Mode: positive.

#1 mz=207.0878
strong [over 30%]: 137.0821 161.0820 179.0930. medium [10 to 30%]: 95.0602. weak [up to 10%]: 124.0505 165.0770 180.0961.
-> Ion formula C9H11N4O2+; adduct and structure open. Estimated probability 0.99. Retention time: 0.3 min.
Peak formulas, by exact mass: 95.0602 C5H7N2+; 124.0505 C5H6N3O+ (C4H5NO lost); 137.0821 C6H9N4+ (C3H2O2 lost); 161.0820 C8H9N4+ (CH2O2 lost); 165.0770 C7H9N4O+ (C2H2O lost); 179.0930 C8H11N4O+ (CO lost)

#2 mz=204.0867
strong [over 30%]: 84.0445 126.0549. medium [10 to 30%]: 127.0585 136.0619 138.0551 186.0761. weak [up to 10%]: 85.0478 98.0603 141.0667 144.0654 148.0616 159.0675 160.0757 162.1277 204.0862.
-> Ion formula C8H14NO5+; adduct and structure open. Class: Organooxygen compounds. Estimated probability 1.00. Retention time: 0.7 min.
Peak formulas, by exact mass: 84.0445 C4H6NO+; 126.0549 C6H8NO2+ (C2H6O3 lost); 138.0551 C7H8NO2+ (CH6O3 lost); 144.0654 C6H10NO3+ (C2H4O2 lost); 186.0761 C8H12NO4+ (H2O lost); 204.0862 C8H14NO5+ (precursor)

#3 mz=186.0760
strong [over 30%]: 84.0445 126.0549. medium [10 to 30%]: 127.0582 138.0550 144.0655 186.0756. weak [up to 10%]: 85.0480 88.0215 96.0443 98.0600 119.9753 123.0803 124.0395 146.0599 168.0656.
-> Ion formula C8H12NO4+; adduct and structure open. Estimated probability 1.00. Retention time: 0.7 min.
Peak formulas, by exact mass: 84.0445 C4H6NO+; 96.0443 C5H6NO+ (C3H6O3 lost); 98.0600 C5H8NO+ (C3H4O3 lost); 124.0395 C6H6NO2+ (C2H6O2 lost); 126.0549 C6H8NO2+ (C2H4O2 lost); 138.0550 C7H8NO2+ (CH4O2 lost); 144.0655 C6H10NO3+ (C2H2O lost); 168.0656 C8H10NO3+ (H2O lost); 186.0756 C8H12NO4+ (precursor)

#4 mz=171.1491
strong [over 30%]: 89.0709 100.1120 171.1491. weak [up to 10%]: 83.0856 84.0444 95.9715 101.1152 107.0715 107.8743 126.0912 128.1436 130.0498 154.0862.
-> C9H19N2O+; most likely C9H18N2O as [M+H]+. No structure assigned. Estimated probability 0.96. Retention time: 0.9 min.
Chance of each structure for C9H18N2O [M+H]+: 0.16 1-Cyclohexyl-3-ethylurea, CCNC(=O)NC1CCCCC1; 0.07 2-amino-N-cyclohexylpropanamide, CC(N)C(=O)NC1CCCCC1; 0.77 none of these
Peak formulas, by exact mass: 83.0856 C6H11+ (C3H8N2O lost); 84.0444 C4H6NO+ (C5H13N lost); 89.0709 C3H9N2O+ (C6H10 lost); 100.1120 C6H14N+ (C3H5NO lost); 126.0912 C7H12NO+ (C2H7N lost); 171.1491 C9H19N2O+ (precursor)

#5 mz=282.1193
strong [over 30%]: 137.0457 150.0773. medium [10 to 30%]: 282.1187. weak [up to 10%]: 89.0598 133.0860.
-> Ion formula C11H16N5O4+; adduct and structure open. Estimated probability 0.92. Retention time: 1.1 min.
Peak formulas, by exact mass: 89.0598 C4H9O2+; 137.0457 C5H5N4O+; 150.0773 C6H8N5+; 282.1187 C11H16N5O4+ (precursor)

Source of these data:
Species: Homo sapiens
Acquired on: Q Exactive
Preparation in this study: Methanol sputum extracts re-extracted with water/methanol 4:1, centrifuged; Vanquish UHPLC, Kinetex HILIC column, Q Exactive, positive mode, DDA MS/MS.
This injection: method: HILIC positive DDA Q Exactive; clinical group: cystic fibrosis; extract: methanol, then water/methanol 4:1; material: sputum; treatment: tobramycin
Study: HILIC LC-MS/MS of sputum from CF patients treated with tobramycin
Tags: Cystic fibrosis, HILIC, Sputum
